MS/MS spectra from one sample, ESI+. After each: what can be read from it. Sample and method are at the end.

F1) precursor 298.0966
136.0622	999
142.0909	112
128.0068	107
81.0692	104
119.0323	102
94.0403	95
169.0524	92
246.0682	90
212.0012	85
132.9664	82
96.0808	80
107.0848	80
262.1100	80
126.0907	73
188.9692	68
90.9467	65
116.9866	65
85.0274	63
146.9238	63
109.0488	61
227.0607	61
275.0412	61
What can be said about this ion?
Main product ions: 136.0622 C5H6N5+, 81.0692 C6H9+. Likely formula C11H15N5O3S ([M+H]+, ion C11H16N5O3S+). Confidence 0.92. Eluted at 101 s.

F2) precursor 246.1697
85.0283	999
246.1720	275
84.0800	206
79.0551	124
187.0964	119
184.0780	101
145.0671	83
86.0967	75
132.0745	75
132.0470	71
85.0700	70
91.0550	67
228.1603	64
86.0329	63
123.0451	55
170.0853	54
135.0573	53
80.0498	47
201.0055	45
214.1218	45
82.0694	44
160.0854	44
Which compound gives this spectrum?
Assigned ions: 187.0964 C9H15O4+, 91.0550 C7H7+, 86.0967 C5H12N+, 85.0283 C4H5O2+, 84.0800 C5H10N+, 79.0551 C6H7+. The ion is C12H24NO4+. Confidence 0.99. Eluted at 141 s.

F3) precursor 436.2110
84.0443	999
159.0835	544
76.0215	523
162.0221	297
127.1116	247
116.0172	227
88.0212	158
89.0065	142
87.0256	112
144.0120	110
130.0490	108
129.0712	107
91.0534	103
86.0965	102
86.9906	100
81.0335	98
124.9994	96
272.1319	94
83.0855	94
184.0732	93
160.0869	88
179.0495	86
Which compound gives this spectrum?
Assigned ions: 159.0835 C8H15OS+, 84.0443 C4H6NO+. Likely formula C18H33N3O7S ([M+H]+, ion C18H34N3O7S+). Confidence 0.91. Eluted at 151 s.
Candidates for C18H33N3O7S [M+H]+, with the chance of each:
NC(CCC(=O)NC(CSCCCCCCCCO)C(=O)NCC(=O)O)C(=O)O (in silico) (0.07)
CCCCCC(O)CCSCC(NC(=O)CCC(N)C(=O)O)C(=O)NCC(=O)O (in silico) (0.03)
none of these (0.90)

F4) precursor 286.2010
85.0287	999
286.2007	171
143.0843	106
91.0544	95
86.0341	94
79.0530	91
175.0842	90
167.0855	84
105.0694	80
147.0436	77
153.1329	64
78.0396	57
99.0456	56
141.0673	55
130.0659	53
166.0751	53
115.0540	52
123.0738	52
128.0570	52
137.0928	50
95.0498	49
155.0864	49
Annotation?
Peaks explained: 105.0694 C8H9+, 91.0544 C7H7+, 85.0287 C4H5O2+. The ion is C15H28NO4+. Confidence 0.97. Eluted at 155 s.

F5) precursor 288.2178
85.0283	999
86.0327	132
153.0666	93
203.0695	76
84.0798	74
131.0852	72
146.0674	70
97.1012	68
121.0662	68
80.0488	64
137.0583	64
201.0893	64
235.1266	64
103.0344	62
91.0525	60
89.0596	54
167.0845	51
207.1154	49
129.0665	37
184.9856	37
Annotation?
Assigned ions: 131.0852 C10H11+, 85.0283 C4H5O2+, 84.0798 C5H10N+. The ion is C15H30NO4+. Confidence 0.95. Eluted at 158 s.

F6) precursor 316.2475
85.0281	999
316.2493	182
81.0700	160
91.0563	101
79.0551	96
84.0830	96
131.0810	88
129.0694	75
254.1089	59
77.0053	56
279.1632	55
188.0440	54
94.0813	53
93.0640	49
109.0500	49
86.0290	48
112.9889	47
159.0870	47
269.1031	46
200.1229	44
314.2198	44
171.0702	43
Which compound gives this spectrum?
Fragments: 85.0281 C4H5O2+, 81.0700 C6H9+. The ion is C17H34NO4+. Confidence 0.99. Eluted at 170 s.

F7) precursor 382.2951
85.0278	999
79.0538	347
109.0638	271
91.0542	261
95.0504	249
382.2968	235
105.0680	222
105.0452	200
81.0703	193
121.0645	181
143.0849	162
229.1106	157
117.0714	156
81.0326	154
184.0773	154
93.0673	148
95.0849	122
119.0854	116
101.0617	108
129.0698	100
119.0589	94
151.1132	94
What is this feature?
The ion is C22H40NO4+. Confidence 0.91. Eluted at 183 s.

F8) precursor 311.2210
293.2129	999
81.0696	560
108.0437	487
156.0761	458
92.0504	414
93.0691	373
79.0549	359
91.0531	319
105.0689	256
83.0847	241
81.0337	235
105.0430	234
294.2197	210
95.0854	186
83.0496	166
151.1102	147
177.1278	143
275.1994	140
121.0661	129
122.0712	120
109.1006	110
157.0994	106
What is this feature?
The ion is C18H31O4+. Confidence 0.93. Eluted at 201 s.

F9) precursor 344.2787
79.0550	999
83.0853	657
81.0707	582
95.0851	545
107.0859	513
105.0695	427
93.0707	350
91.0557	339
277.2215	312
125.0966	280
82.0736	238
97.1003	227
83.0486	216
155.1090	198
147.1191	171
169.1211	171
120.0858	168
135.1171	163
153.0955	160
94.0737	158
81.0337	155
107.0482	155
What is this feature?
Fragment formulas: 83.0853 C6H11+, 81.0707 C6H9+, 79.0550 C6H7+. The ion is C19H38NO4+. Confidence 0.94. Eluted at 211 s.

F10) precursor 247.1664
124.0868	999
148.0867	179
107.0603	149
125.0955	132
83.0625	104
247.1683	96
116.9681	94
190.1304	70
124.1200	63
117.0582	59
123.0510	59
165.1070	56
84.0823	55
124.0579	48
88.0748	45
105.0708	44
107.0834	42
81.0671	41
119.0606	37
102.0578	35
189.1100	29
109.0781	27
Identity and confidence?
Main product ions: 148.0867 C8H10N3+, 124.0868 C6H10N3+, 107.0603 C6H7N2+, 105.0708 C8H9+. The ion is C12H19N6+. Confidence 0.92. Eluted at 339 s.

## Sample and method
Organism or sample type: Mus musculus
Instrument: maXis
Material: heart tissue
Health: uninfected control
Study: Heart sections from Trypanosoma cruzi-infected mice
